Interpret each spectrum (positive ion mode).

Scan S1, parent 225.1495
81.071 / 106 = C6H9+ | 83.086 / 72 = C6H11+ | 95.086 / 100 = C7H11+ | 97.065 / 84 = C6H9O+ |
111.044 / 101 = C6H7O2+ | 121.102 / 76 = C9H13+ | 123.081 / 113 = C8H11O+ | 139.075 / 88 = C8H11O2+ |
147.117 / 81 = C11H15+ | 161.133 / 208 = C12H17+ | 163.148 / 89 = C12H19+ | 179.143 / 76 = C12H19O+ |
180.175 / 167 | 189.128 / 88 = C13H17O+ | 207.138 / 999 = C13H19O2+ | 208.142 / 125 |
208.170 / 71 | 225.149 / 198 = C13H21O3+ precursor
Result: Composition C13H21O3+; not identified further. RT 9.0 min.

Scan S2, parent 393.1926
95.086 / 296 = C7H11+ | 108.081 / 411 | 123.081 / 322 = C8H11O+ | 171.117 / 324 = C13H15+ |
187.112 / 281 = C13H15O+ | 191.107 / 279 = C12H15O2+ | 255.138 / 371 = C17H19O2+ | 257.154 / 278 = C17H21O2+ |
259.133 / 278 = C16H19O3+ | 273.148 / 292 = C17H21O3+ | 299.164 / 280 = C19H23O3+ | 301.143 / 415 = C18H21O4+ |
315.158 / 367 = C19H23O4+ | 333.168 / 365 | 343.154 / 325 = C20H23O5+ | 361.164 / 500 = C20H25O6+ |
375.179 / 280 = C21H27O6+ | 393.190 / 999 = C21H29O7+ precursor
Result: Composition C21H29O7+; not identified further. RT 9.1 min.

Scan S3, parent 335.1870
119.086 / 278 = C9H11+ | 171.117 / 285 = C13H15+ | 173.096 / 256 = C12H13O+ | 187.112 / 299 = C13H15O+ |
199.112 / 241 = C14H15O+ | 201.128 / 250 = C14H17O+ | 215.107 / 306 = C14H15O2+ | 229.123 / 287 = C15H17O2+ |
243.102 / 283 | 243.138 / 287 = C16H19O2+ | 257.154 / 270 = C17H21O2+ | 261.148 / 255 = C16H21O3+ |
275.128 / 392 = C16H19O4+ | 275.164 / 435 = C17H23O3+ | 303.122 / 239 | 303.159 / 603 = C18H23O4+ |
317.174 / 267 = C19H25O4+ | 335.185 / 999 = C19H27O5+ precursor
Result: Composition C19H27O5+; not identified further. RT 9.2 min.

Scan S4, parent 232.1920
57.034 / 152 = C3H5O+ | 58.066 / 130 | 81.071 / 169 = C6H9+ | 95.086 / 118 = C7H11+ |
137.133 / 310 = C10H17+ | 145.101 / 95 | 147.117 / 233 = C11H15+ | 157.102 / 96 |
159.117 / 108 | 165.128 / 113 = C11H17O+ | 171.117 / 162 | 173.096 / 144 |
173.133 / 109 | 183.138 / 259 = C11H19O2+ | 201.149 / 999 = C11H21O3+ | 202.152 / 87 |
215.164 / 145 = C12H23O3+ | 230.248 / 448
Result: C12H26NO3+; most likely C12H22O3 as [M+NH4]+. No structure assigned. RT 9.3 min.

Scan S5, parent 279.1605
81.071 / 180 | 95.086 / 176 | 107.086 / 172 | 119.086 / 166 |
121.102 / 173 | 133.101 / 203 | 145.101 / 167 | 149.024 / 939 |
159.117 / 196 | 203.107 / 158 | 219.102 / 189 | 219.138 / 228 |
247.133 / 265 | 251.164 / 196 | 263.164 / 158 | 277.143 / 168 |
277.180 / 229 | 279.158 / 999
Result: No annotation. RT 9.3 min.

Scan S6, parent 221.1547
81.071 / 360 = C6H9+ | 93.070 / 348 = C7H9+ | 109.065 / 330 = C7H9O+ | 119.086 / 403 = C9H11+ |
125.060 / 415 = C7H9O2+ | 133.101 / 386 = C10H13+ | 147.117 / 314 = C11H15+ | 153.128 / 579 = C10H17O+ |
159.117 / 454 = C12H15+ | 161.096 / 523 = C11H13O+ | 161.133 / 362 = C12H17+ | 163.112 / 361 = C11H15O+ |
177.128 / 362 = C12H17O+ | 187.112 / 352 = C13H15O+ | 203.143 / 302 = C14H19O+ | 205.123 / 772 = C13H17O2+ |
219.138 / 313 | 221.154 / 999 = C14H21O2+ precursor
Result: Composition C14H21O2+; not identified further. RT 9.2 min.

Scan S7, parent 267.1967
57.071 / 168 = C4H9+ | 81.071 / 139 = C6H9+ | 85.065 / 156 = C5H9O+ | 95.086 / 181 = C7H11+ |
107.086 / 126 = C8H11+ | 121.102 / 126 = C9H13+ | 123.081 / 170 = C8H11O+ | 133.101 / 113 = C10H13+ |
137.096 / 228 = C9H13O+ | 147.117 / 114 = C11H15+ | 206.154 / 176 | 207.117 / 113 |
207.138 / 106 = C13H19O2+ | 209.096 / 112 | 209.132 / 117 | 235.133 / 107 |
249.185 / 440 = C16H25O2+ | 267.195 / 999 = C16H27O3+ precursor
Result: Composition C16H27O3+; not identified further. RT 9.1 min.

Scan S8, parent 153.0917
55.055 / 89 = C4H7+ | 67.055 / 98 = C5H7+ | 79.055 / 489 = C6H7+ | 81.071 / 166 = C6H9+ |
91.055 / 78 = C7H7+ | 93.070 / 415 = C7H9+ | 95.086 / 74 = C7H11+ | 97.102 / 77 = C7H13+ |
107.086 / 792 = C8H11+ | 108.089 / 73 | 109.065 / 142 = C7H9O+ | 111.081 / 630 = C7H11O+ |
113.964 / 153 | 117.070 / 142 = C9H9+ | 125.096 / 828 = C8H13O+ | 135.081 / 626 = C9H11O+ |
151.112 / 141 | 153.091 / 999 = C9H13O2+ precursor
Result: Composition C9H13O2+; not identified further. Possibly formed in the source. RT 9.0 min.

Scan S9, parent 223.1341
81.071 / 256 = C6H9+ | 93.070 / 290 = C7H9+ | 95.086 / 236 = C7H11+ | 107.086 / 276 = C8H11+ |
119.086 / 243 = C9H11+ | 121.102 / 265 = C9H13+ | 133.101 / 235 = C10H13+ | 147.117 / 289 = C11H15+ |
149.024 / 242 | 149.096 / 253 = C10H13O+ | 161.096 / 231 = C11H13O+ | 163.112 / 435 = C11H15O+ |
195.117 / 252 | 205.123 / 332 = C13H17O2+ | 221.118 / 291 | 221.133 / 254 |
221.154 / 433 | 223.133 / 999 = C13H19O3+ precursor
Result: Composition C13H19O3+; not identified further. RT 9.3 min.

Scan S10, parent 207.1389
93.070 / 140 = C7H9+ | 105.070 / 204 = C8H9+ | 107.086 / 189 = C8H11+ | 119.086 / 332 = C9H11+ |
121.101 / 153 = C9H13+ | 123.081 / 147 = C8H11O+ | 133.101 / 325 = C10H13+ | 145.101 / 252 = C11H13+ |
147.081 / 288 = C10H11O+ | 147.117 / 366 = C11H15+ | 149.096 / 143 = C10H13O+ | 161.096 / 142 = C11H13O+ |
161.133 / 547 = C12H17+ | 179.107 / 182 = C11H15O2+ | 179.143 / 354 = C12H19O+ | 189.128 / 253 = C13H17O+ |
205.123 / 382 | 207.138 / 999 = C13H19O2+ precursor
Result: Composition C13H19O2+; not identified further. RT 9.1 min.

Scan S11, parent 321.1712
81.071 / 384 = C6H9+ | 95.086 / 303 = C7H11+ | 109.065 / 352 = C7H9O+ | 119.086 / 289 = C9H11+ |
129.091 / 450 = C7H13O2+ | 133.101 / 369 = C10H13+ | 159.117 / 288 = C12H15+ | 161.096 / 327 = C11H13O+ |
173.096 / 299 = C12H13O+ | 187.112 / 288 = C13H15O+ | 201.128 / 339 = C14H17O+ | 229.123 / 317 = C15H17O2+ |
243.138 / 289 = C16H19O2+ | 261.149 / 431 = C16H21O3+ | 289.144 / 342 = C17H21O4+ | 289.180 / 302 |
303.159 / 300 = C18H23O4+ | 321.170 / 999 = C18H25O5+ precursor
Result: C18H25O5+; most likely C18H24O5 as [M+H]+. No structure assigned. RT 9.2 min.

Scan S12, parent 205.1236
81.071 / 62 = C6H9+ | 119.086 / 78 = C9H11+ | 125.060 / 72 = C7H9O2+ | 131.086 / 89 = C10H11+ |
133.101 / 63 = C10H13+ | 143.086 / 62 = C11H11+ | 145.101 / 258 = C11H13+ | 147.117 / 79 = C11H15+ |
159.117 / 130 = C12H15+ | 161.096 / 62 = C11H13O+ | 161.133 / 68 = C12H17+ | 163.112 / 72 = C11H15O+ |
169.101 / 66 = C13H13+ | 177.128 / 284 = C12H17O+ | 187.112 / 173 = C13H15O+ | 203.107 / 135 |
203.143 / 125 | 205.122 / 999 = C13H17O2+ precursor
Result: Composition C13H17O2+; not identified further. RT 9.2 min.

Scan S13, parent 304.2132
145.101 / 65 = C11H13+ | 153.128 / 273 = C10H17O+ | 159.117 / 84 = C12H15+ | 171.117 / 73 = C13H15+ |
177.128 / 135 = C12H17O+ | 187.112 / 107 = C13H15O+ | 205.123 / 325 = C13H17O2+ | 223.133 / 581 = C13H19O3+ |
224.136 / 76 | 229.123 / 75 | 241.144 / 999 = C13H21O4+ | 242.147 / 144 |
243.102 / 69 | 243.138 / 113 | 245.118 / 92 | 245.154 / 71 |
255.159 / 526 = C14H23O4+ | 256.163 / 73
Result: C15H30NO5+; most likely C15H26O5 as [M+NH4]+. No structure assigned. RT 9.2 min.

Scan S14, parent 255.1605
97.065 / 159 = C6H9O+ | 109.102 / 154 = C8H13+ | 113.060 / 164 = C6H9O2+ | 125.060 / 246 = C7H9O2+ |
135.117 / 190 = C10H15+ | 153.128 / 999 = C10H17O+ | 159.117 / 170 = C12H15+ | 163.112 / 169 = C11H15O+ |
169.101 / 171 = C13H13+ | 177.128 / 411 = C12H17O+ | 187.112 / 206 = C13H15O+ | 195.117 / 190 |
195.138 / 188 = C12H19O2+ | 197.133 / 157 | 205.122 / 672 = C13H17O2+ | 207.138 / 214 = C13H19O2+ |
223.133 / 889 = C13H19O3+ | 241.144 / 922 = C13H21O4+
Result: Composition C14H23O4+; not identified further. RT 9.2 min.

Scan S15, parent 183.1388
55.055 / 257 = C4H7+ | 67.055 / 179 = C5H7+ | 71.050 / 217 = C4H7O+ | 79.055 / 219 = C6H7+ |
81.070 / 898 = C6H9+ | 83.086 / 258 = C6H11+ | 95.086 / 999 = C7H11+ | 97.102 / 247 = C7H13+ |
105.070 / 196 = C8H9+ | 107.086 / 403 = C8H11+ | 113.964 / 619 | 121.101 / 171 = C9H13+ |
123.081 / 211 = C8H11O+ | 137.133 / 362 = C10H17+ | 141.959 / 297 | 147.117 / 241 = C11H15+ |
155.086 / 212 | 181.122 / 207
Result: Composition C11H19O2+; not identified further. Possibly formed in the source. RT 9.2 min.

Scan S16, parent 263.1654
95.086 / 152 = C7H11+ | 107.086 / 167 = C8H11+ | 119.086 / 169 = C9H11+ | 121.102 / 158 = C9H13+ |
133.101 / 171 = C10H13+ | 149.060 / 266 = C9H9O2+ | 159.117 / 160 = C12H15+ | 161.096 / 162 = C11H13O+ |
175.112 / 155 = C12H15O+ | 189.091 / 170 = C12H13O2+ | 189.128 / 155 = C13H17O+ | 203.107 / 318 = C13H15O2+ |
203.143 / 180 = C14H19O+ | 231.102 / 196 | 235.169 / 147 = C15H23O2+ | 245.154 / 189 = C16H21O2+ |
261.149 / 225 | 263.164 / 999 = C16H23O3+ precursor
Result: Composition C16H23O3+; not identified further. RT 9.2 min.

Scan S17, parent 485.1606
67.055 / 131 = C5H7+ | 69.071 / 94 = C5H9+ | 81.071 / 254 = C6H9+ | 93.070 / 156 = C7H9+ |
95.086 / 238 = C7H11+ | 107.086 / 156 = C8H11+ | 109.102 / 137 = C8H13+ | 121.102 / 241 = C9H13+ |
123.117 / 85 = C9H15+ | 135.117 / 113 = C10H15+ | 137.096 / 84 = C9H13O+ | 139.112 / 173 = C9H15O+ |
149.096 / 132 = C10H13O+ | 277.216 / 90 | 291.232 / 153 | 293.247 / 191 |
339.236 / 122 | 485.158 / 999 = C24H30KO8+ precursor
Result: Best formula C24H30O8 as [M+K]+; not identified further. RT 9.0 min.

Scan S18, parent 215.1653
57.034 / 704 = C3H5O+ | 81.071 / 622 = C6H9+ | 93.070 / 162 = C7H9+ | 95.086 / 518 = C7H11+ |
97.102 / 175 = C7H13+ | 107.086 / 121 = C8H11+ | 123.117 / 113 = C9H15+ | 137.133 / 933 = C10H17+ |
147.117 / 681 = C11H15+ | 155.143 / 170 = C10H19O+ | 157.101 / 164 | 159.117 / 110 |
165.128 / 279 = C11H17O+ | 171.117 / 153 | 183.138 / 337 = C11H19O2+ | 187.112 / 161 |
201.149 / 999 = C11H21O3+ | 213.128 / 127
Result: C12H23O3+; most likely C12H22O3 as [M+H]+. No structure assigned. RT 9.3 min.

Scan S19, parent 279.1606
81.071 / 264 = C6H9+ | 95.086 / 305 = C7H11+ | 109.102 / 251 = C8H13+ | 119.086 / 254 = C9H11+ |
133.101 / 274 = C10H13+ | 145.101 / 258 = C11H13+ | 149.024 / 999 = C8H5O3+ | 159.081 / 240 = C11H11O+ |
159.117 / 273 = C12H15+ | 161.096 / 255 = C11H13O+ | 201.128 / 251 = C14H17O+ | 219.102 / 261 = C13H15O3+ |
219.138 / 388 = C14H19O2+ | 247.097 / 236 | 247.133 / 557 = C15H19O3+ | 261.149 / 660 = C16H21O3+ |
277.180 / 420 | 279.159 / 943 = C16H23O4+ precursor
Result: Composition C16H23O4+; not identified further. RT 9.2 min.

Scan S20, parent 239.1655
71.050 / 112 = C4H7O+ | 81.071 / 118 = C6H9+ | 93.070 / 118 = C7H9+ | 109.065 / 180 = C7H9O+ |
119.086 / 110 = C9H11+ | 123.081 / 162 = C8H11O+ | 133.101 / 117 = C10H13+ | 153.128 / 538 = C10H17O+ |
161.133 / 175 = C12H17+ | 163.112 / 110 = C11H15O+ | 177.128 / 110 = C12H17O+ | 179.143 / 186 = C12H19O+ |
189.128 / 147 = C13H17O+ | 207.138 / 354 = C13H19O2+ | 211.170 / 137 = C13H23O2+ | 221.154 / 319 = C14H21O2+ |
223.133 / 154 = C13H19O3+ | 239.164 / 999 = C14H23O3+ precursor
Result: Composition C14H23O3+; not identified further. RT 9.2 min.

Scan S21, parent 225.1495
81.071 / 84 = C6H9+ | 93.070 / 71 = C7H9+ | 95.086 / 106 = C7H11+ | 119.086 / 80 = C9H11+ |
121.101 / 79 = C9H13+ | 147.117 / 159 = C11H15+ | 161.133 / 80 = C12H17+ | 163.112 / 78 = C11H15O+ |
165.091 / 73 = C10H13O2+ | 165.128 / 109 = C11H17O+ | 179.143 / 164 = C12H19O+ | 183.138 / 578 = C11H19O2+ |
189.128 / 71 = C13H17O+ | 193.122 / 76 = C12H17O2+ | 197.096 / 81 | 197.154 / 103 = C12H21O2+ |
207.138 / 367 = C13H19O2+ | 225.149 / 999 = C13H21O3+ precursor
Result: Composition C13H21O3+; not identified further. RT 9.2 min.

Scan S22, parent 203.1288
55.055 / 128 = C4H7+ | 67.055 / 57 = C5H7+ | 79.055 / 50 = C6H7+ | 81.071 / 50 = C6H9+ |
83.086 / 172 = C6H11+ | 93.070 / 58 = C7H9+ | 97.102 / 688 = C7H13+ | 98.105 / 50 |
107.086 / 258 = C8H11+ | 125.096 / 999 = C8H13O+ | 126.100 / 78 | 135.081 / 203 = C9H11O+ |
153.091 / 172 = C9H13O2+ | 157.122 / 91 = C9H17O2+ | 185.117 / 85 = C10H17O3+ | 201.128 / 51 |
201.241 / 375 | 203.128 / 404 = C10H19O4+ precursor
Result: Composition C10H19O4+; not identified further. Possibly formed in the source. RT 9.0 min.

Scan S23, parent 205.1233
119.086 / 149 = C9H11+ | 121.102 / 130 = C9H13+ | 131.086 / 146 = C10H11+ | 133.101 / 146 = C10H13+ |
143.086 / 114 = C11H11+ | 145.065 / 110 = C10H9O+ | 145.101 / 434 = C11H13+ | 147.081 / 132 = C10H11O+ |
147.117 / 177 = C11H15+ | 159.117 / 231 = C12H15+ | 161.096 / 119 = C11H13O+ | 161.133 / 97 = C12H17+ |
173.096 / 118 = C12H13O+ | 177.128 / 155 = C12H17O+ | 187.112 / 120 = C13H15O+ | 203.107 / 351 |
203.143 / 272 | 205.123 / 999 = C13H17O2+ precursor
Result: Composition C13H17O2+; not identified further. RT 9.3 min.

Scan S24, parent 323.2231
79.055 / 229 = C6H7+ | 81.071 / 945 = C6H9+ | 95.086 / 249 = C7H11+ | 107.086 / 301 = C8H11+ |
109.065 / 999 = C7H9O+ | 119.086 / 321 = C9H11+ | 121.101 / 333 = C9H13+ | 133.101 / 295 = C10H13+ |
145.101 / 251 = C11H13+ | 149.096 / 250 = C10H13O+ | 161.096 / 273 = C11H13O+ | 203.107 / 238 |
273.185 / 522 = C18H25O2+ | 286.274 / 649 | 291.159 / 252 | 291.195 / 396 = C18H27O3+ |
305.211 / 231 = C19H29O3+ | 323.222 / 696 = C19H31O4+ precursor
Result: Composition C19H31O4+; not identified further. RT 9.0 min.

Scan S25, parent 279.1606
95.086 / 120 = C7H11+ | 107.086 / 110 = C8H11+ | 119.086 / 128 = C9H11+ | 121.101 / 107 = C9H13+ |
133.101 / 108 = C10H13+ | 145.101 / 105 = C11H13+ | 149.023 / 437 = C8H5O3+ | 159.117 / 149 = C12H15+ |
161.096 / 103 = C11H13O+ | 201.128 / 103 = C14H17O+ | 219.102 / 142 = C13H15O3+ | 219.138 / 152 = C14H19O2+ |
247.133 / 164 = C15H19O3+ | 251.164 / 299 = C15H23O3+ | 261.149 / 192 = C16H21O3+ | 277.144 / 118 |
277.180 / 186 | 279.159 / 999 = C16H23O4+ precursor
Result: Composition C16H23O4+; not identified further. RT 9.1 min.

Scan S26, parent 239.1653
57.034 / 84 = C3H5O+ | 81.071 / 80 = C6H9+ | 93.070 / 61 = C7H9+ | 95.086 / 77 = C7H11+ |
105.070 / 55 = C8H9+ | 119.086 / 85 = C9H11+ | 121.101 / 135 = C9H13+ | 123.081 / 62 = C8H11O+ |
133.101 / 73 = C10H13+ | 135.117 / 99 = C10H15+ | 161.133 / 150 = C12H17+ | 175.148 / 120 = C13H19+ |
179.143 / 76 = C12H19O+ | 189.128 / 55 = C13H17O+ | 207.138 / 461 = C13H19O2+ | 208.142 / 64 |
211.169 / 299 = C13H23O2+ | 239.164 / 999 = C14H23O3+ precursor
Result: Composition C14H23O3+; not identified further. RT 9.0 min.

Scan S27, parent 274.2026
81.071 / 42 = C6H9+ | 95.086 / 68 = C7H11+ | 119.086 / 49 = C9H11+ | 133.101 / 50 = C10H13+ |
137.133 / 40 | 147.117 / 39 | 161.133 / 267 = C12H17+ | 171.117 / 78 = C13H15+ |
179.143 / 205 = C12H19O+ | 189.128 / 106 = C13H17O+ | 207.138 / 164 = C13H19O2+ | 213.128 / 43 |
225.149 / 262 = C13H21O3+ | 239.165 / 49 = C14H23O3+ | 243.159 / 999 = C13H23O4+ | 244.163 / 134 |
257.175 / 113 = C14H25O4+ | 272.259 / 45
Result: Composition C14H28NO4+; not identified further. RT 9.3 min.

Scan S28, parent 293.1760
81.071 / 105 = C6H9+ | 95.086 / 130 = C7H11+ | 107.086 / 108 = C8H11+ | 109.102 / 104 = C8H13+ |
119.086 / 138 = C9H11+ | 121.101 / 113 = C9H13+ | 133.101 / 133 = C10H13+ | 145.101 / 117 = C11H13+ |
149.060 / 175 = C9H9O2+ | 159.117 / 112 = C12H15+ | 173.096 / 116 = C12H13O+ | 233.117 / 159 = C14H17O3+ |
233.154 / 166 = C15H21O2+ | 261.114 / 107 | 261.149 / 999 = C16H21O3+ | 262.154 / 147 |
291.196 / 160 | 293.174 / 428 = C17H25O4+ precursor
Result: Composition C17H25O4+; not identified further. RT 9.2 min.

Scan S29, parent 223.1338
93.070 / 216 = C7H9+ | 95.050 / 330 = C6H7O+ | 95.086 / 235 = C7H11+ | 107.086 / 218 = C8H11+ |
119.086 / 204 = C9H11+ | 121.101 / 240 = C9H13+ | 147.117 / 253 = C11H15+ | 149.024 / 244 |
149.096 / 225 = C10H13O+ | 163.112 / 999 = C11H15O+ | 180.138 / 632 | 183.138 / 208 |
191.107 / 197 = C12H15O2+ | 208.134 / 246 | 221.117 / 208 | 221.133 / 200 |
221.154 / 273 | 223.133 / 574 = C13H19O3+ precursor
Result: Composition C13H19O3+; not identified further. RT 9.2 min.
Ranked candidates for C13H18O3 [M+H]+: COC(=O)C12CCCCC1=CC(=O)CC2C, p=13% | C=C1CC2CC(C)CC(C(=O)OC)(C1)C2=O, p=11% | C=C1CC2C(=O)C(C(=O)OC)(CCC2C)C1, p=8% | not listed, p=68%

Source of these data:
Listed for the study as a whole: Synechococcus, environmental samples
MS platform: Q Exactive HF-X
Preparation in this study: Solid-phase extracted (PPL) marine DOM samples; LC-MS/MS on Q Exactive HF-X, positive ionisation, MS2 acquisition.
Method: positive mode, MS2, Q Exactive HF-X
Study: DOM Interlab-LCMS 2021 - lab 18
Keywords: DOM, Interlab LCMS
